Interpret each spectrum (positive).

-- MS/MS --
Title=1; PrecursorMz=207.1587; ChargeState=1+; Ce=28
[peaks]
(55.055; 10) "C4H7+",
(57.070; 17) "C4H9+",
(83.086; 7) "C6H11+",
(89.060; 100) "C4H9O2+",
(90.063; 4),
(101.096; 15) "C6H13O+",
(133.086; 14) "C6H13O3+ loss of C4H10O",
(151.096; 10) "C6H15O4+ loss of C4H8"
Annotation: Composition C10H23O4+; not identified further. Class: Organooxygen compounds. Estimated probability 1.00.

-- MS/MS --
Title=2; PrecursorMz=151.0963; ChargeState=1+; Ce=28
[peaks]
(89.060; 100) "C4H9O2+ loss of C2H6O2",
(105.963; 28),
(116.966; 22),
(128.019; 42)
Annotation: Composition C6H15O4+; not identified further. Possibly formed in the source. Estimated probability 1.00.

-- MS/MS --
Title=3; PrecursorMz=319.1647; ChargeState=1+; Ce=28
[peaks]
(148.075; 61) "C9H10NO+",
(166.086; 100) "C9H12NO2+",
(194.081; 38) "C10H12NO3+",
(273.158; 26),
(291.171; 18) "C16H23N2O3+ loss of CO",
(301.154; 30) "C17H21N2O3+ loss of H2O",
(319.165; 22) "C17H23N2O4+ precursor"
Annotation: Likely formula C17H22N2O4 ([M+H]+, ion C17H23N2O4+). Estimated probability 0.94.

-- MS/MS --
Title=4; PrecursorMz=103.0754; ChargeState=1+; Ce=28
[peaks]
(57.034; 13) "C3H5O+ loss of C2H6O",
(75.044; 100) "C3H7O2+ loss of C2H4",
(97.008; 6)
Annotation: Composition C5H11O2+; not identified further. Estimated probability 0.99.
Structure candidates for C5H10O2 [M+H]+, most likely first: 0.21 Ethyl propionate, CCOC(=O)CC; 0.05 Methyl butyrate, CCCC(=O)OC; 0.05 2-ethoxy-3-methyloxirane, CCOC1OC1C; 0.69 something else

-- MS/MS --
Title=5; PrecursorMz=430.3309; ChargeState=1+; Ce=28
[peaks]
(100.076; 3) "C5H10NO+",
(128.070; 7) "C6H10NO2+",
(161.132; 2) "C12H17+",
(255.210; 2) "C19H27+",
(273.220; 3) "C19H29O+",
(430.330; 100) "C27H44NO3+ precursor"
Annotation: Composition C27H44NO3+; not identified further. Estimated probability 0.99.

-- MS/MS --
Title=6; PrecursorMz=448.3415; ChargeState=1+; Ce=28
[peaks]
(114.091; 6) "C6H12NO+",
(128.070; 17) "C6H10NO2+",
(430.331; 100) "C27H44NO3+ loss of H2O",
(431.334; 31)
Annotation: Composition C27H46NO4+; not identified further. Estimated probability 1.00.

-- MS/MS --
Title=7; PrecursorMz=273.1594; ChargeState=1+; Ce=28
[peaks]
(120.081; 46) "C8H10N+",
(148.076; 100) "C9H10NO+",
(255.150; 31),
(273.159; 87) "C16H21N2O2+ precursor"
Annotation: Composition C16H21N2O2+; not identified further. Class: Benzene and substituted derivatives. Estimated probability 0.99.

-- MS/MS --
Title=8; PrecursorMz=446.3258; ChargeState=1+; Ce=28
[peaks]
(73.029; 14) "C3H5O2+",
(89.060; 100),
(133.086; 48),
(177.112; 18),
(428.314; 95),
(429.317; 23)
Annotation: Composition C27H44NO4+; not identified further. Estimated probability 0.94.

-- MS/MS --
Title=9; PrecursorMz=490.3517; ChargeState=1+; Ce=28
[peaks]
(89.060; 32),
(273.221; 30) "C19H29O+",
(430.330; 65) "C27H44NO3+ loss of C2H4O2",
(490.352; 100) "C29H48NO5+ precursor"
Annotation: Composition C29H48NO5+; not identified further. Estimated probability 0.98.

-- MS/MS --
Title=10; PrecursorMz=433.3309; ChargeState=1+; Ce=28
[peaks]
(75.044; 62) "C3H7O2+",
(93.055; 100) "C3H9O3+",
(132.044; 59),
(397.310; 81) "C27H41O2+ loss of 2 H2O",
(415.320; 68) "C27H43O3+ loss of H2O",
(433.330; 90) "C27H45O4+ precursor"
Annotation: Best ion formula, uncertain: C27H45O4+. Estimated probability 0.81.

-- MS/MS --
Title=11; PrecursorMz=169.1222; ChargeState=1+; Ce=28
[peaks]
(99.044; 100) "C5H7O2+ loss of C5H10",
(109.101; 28) "C8H13+ loss of C2H4O2",
(151.111; 45) "C10H15O+ loss of H2O",
(169.122; 73) "C10H17O2+ precursor"
Annotation: Likely formula C10H16O2 ([M+H]+, ion C10H17O2+). Estimated probability 0.92.

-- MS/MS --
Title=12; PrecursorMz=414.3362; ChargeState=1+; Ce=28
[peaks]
(109.101; 5) "C8H13+",
(253.195; 8) "C19H25+",
(271.205; 6) "C19H27O+",
(379.297; 6),
(396.325; 9) "C27H42NO+ loss of H2O",
(397.308; 6),
(414.336; 100) "C27H44NO2+ precursor"
Annotation: Likely formula C27H43NO2 ([M+H]+, ion C27H44NO2+). Estimated probability 0.70.
Structure candidates for C27H43NO2 [M+H]+, most likely first: 0.47 Solasodine, CC1CCC2(NC1)OC1CC3C4CC=C5CC(O)CCC5(C)C4CCC3(C)C1C2C; 0.06 CC1CCC2(NC1)OC1CC3C4CC=C5CC(O)CCC5(C)C4CCC3C1(C)C2C; 0.04 CC1CCC2(NC1)OC1CC3C4C=CC5CC(O)CCC5(C)C4CCC3(C)C1C2C; 0.43 something else

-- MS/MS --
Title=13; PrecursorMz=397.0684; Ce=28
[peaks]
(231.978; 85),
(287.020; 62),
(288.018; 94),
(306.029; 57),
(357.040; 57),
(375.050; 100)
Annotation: No annotation.

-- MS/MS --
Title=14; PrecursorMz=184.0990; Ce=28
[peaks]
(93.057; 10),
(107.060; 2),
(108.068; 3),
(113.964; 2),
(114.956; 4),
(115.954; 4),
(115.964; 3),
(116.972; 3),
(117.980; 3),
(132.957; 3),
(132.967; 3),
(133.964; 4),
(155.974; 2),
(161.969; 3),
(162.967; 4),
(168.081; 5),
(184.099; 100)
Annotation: Unassigned.

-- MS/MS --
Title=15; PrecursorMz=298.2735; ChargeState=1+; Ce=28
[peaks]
(69.070; 99) "C5H9+",
(83.086; 79) "C6H11+",
(97.101; 89) "C7H13+",
(298.273; 100) "C18H36NO2+ precursor"
Annotation: Composition C18H36NO2+; not identified further. Estimated probability 1.00.

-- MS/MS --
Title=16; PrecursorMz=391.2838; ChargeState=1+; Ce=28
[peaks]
(95.086; 10) "C7H11+",
(107.086; 16) "C8H11+",
(121.101; 16) "C9H13+",
(133.101; 10) "C10H13+",
(145.101; 10) "C11H13+",
(147.117; 20) "C11H15+",
(159.117; 10) "C12H15+",
(161.132; 11) "C12H17+",
(199.148; 11) "C15H19+",
(201.163; 15) "C15H21+",
(213.163; 9) "C16H21+",
(215.179; 51) "C16H23+",
(216.182; 10),
(309.257; 26) "C23H33+ loss of CH6O4",
(327.267; 84) "C23H35O+ loss of CH2O2 + H2O",
(328.271; 19),
(337.252; 16) "C24H33O+ loss of 3 H2O",
(355.262; 43) "C24H35O2+ loss of 2 H2O",
(356.266; 11),
(373.273; 100) "C24H37O3+ loss of H2O",
(374.276; 25),
(391.283; 17) "C24H39O4+ precursor"
Annotation: [M+H]+ of C24H38O4. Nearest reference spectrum 12-Ketolithocholic acid, CC(CCC(=O)O)C1CCC2C3CCC4CC(O)CCC4(C)C3CC(=O)C12C; the fit is partial, so an isomer is as likely. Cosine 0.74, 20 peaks.

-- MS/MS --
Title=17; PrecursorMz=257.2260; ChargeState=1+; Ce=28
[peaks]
(121.101; 18) "C9H13+",
(135.116; 18) "C10H15+",
(147.117; 48) "C11H15+",
(161.132; 28) "C12H17+ loss of C7H12",
(257.226; 100) "C19H29+ precursor"
Annotation: Composition C19H29+; not identified further. Estimated probability 0.99.

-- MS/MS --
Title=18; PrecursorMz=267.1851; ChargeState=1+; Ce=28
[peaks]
(166.065; 9) "C12H8N+",
(183.091; 36) "C12H11N2+ loss of C6H12",
(184.099; 42) "C12H12N2+•",
(185.107; 18) "C12H13N2+ loss of C6H10",
(211.122; 82) "C14H15N2+ loss of C4H8",
(253.169; 9) "C17H21N2+ loss of CH2",
(267.185; 100) "C18H23N2+ precursor"
Annotation: Composition C18H23N2+; not identified further. Estimated probability 0.97.

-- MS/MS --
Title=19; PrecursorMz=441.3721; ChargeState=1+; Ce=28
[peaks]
(95.086; 77) "C7H11+",
(109.101; 75) "C8H13+",
(121.101; 67) "C9H13+",
(135.117; 65) "C10H15+",
(203.179; 66) "C15H23+",
(233.190; 62) "C16H25O+",
(441.370; 100) "C30H49O2+ precursor"
Annotation: Composition C30H49O2+; not identified further. Estimated probability 1.00.

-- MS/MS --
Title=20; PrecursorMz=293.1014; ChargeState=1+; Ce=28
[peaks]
(97.028; 36) "C5H5O2+",
(105.033; 100) "C7H5O+",
(106.037; 8),
(171.065; 12) "C8H11O4+",
(233.081; 9) "C13H13O4+ loss of C2H4O2"
Annotation: Composition C15H17O6+; not identified further. Estimated probability 0.99.

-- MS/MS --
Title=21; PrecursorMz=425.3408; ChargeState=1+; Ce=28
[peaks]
(95.086; 18) "C7H11+",
(109.101; 17) "C8H13+",
(121.101; 11) "C9H13+",
(133.101; 10) "C10H13+",
(149.096; 13) "C10H13O+",
(189.163; 15) "C14H21+",
(407.331; 21) "C29H43O+ loss of H2O",
(425.341; 100) "C29H45O2+ precursor"
Annotation: Composition C29H45O2+; not identified further. Estimated probability 0.99.

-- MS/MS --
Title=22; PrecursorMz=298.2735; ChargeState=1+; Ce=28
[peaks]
(57.070; 56) "C4H9+",
(69.070; 60) "C5H9+",
(71.086; 67) "C5H11+",
(81.070; 86) "C6H9+",
(83.086; 66) "C6H11+",
(95.086; 100) "C7H11+",
(97.101; 52) "C7H13+",
(109.101; 67) "C8H13+",
(298.273; 94) "C18H36NO2+ precursor"
Annotation: Composition C18H36NO2+; not identified further. Estimated probability 1.00.
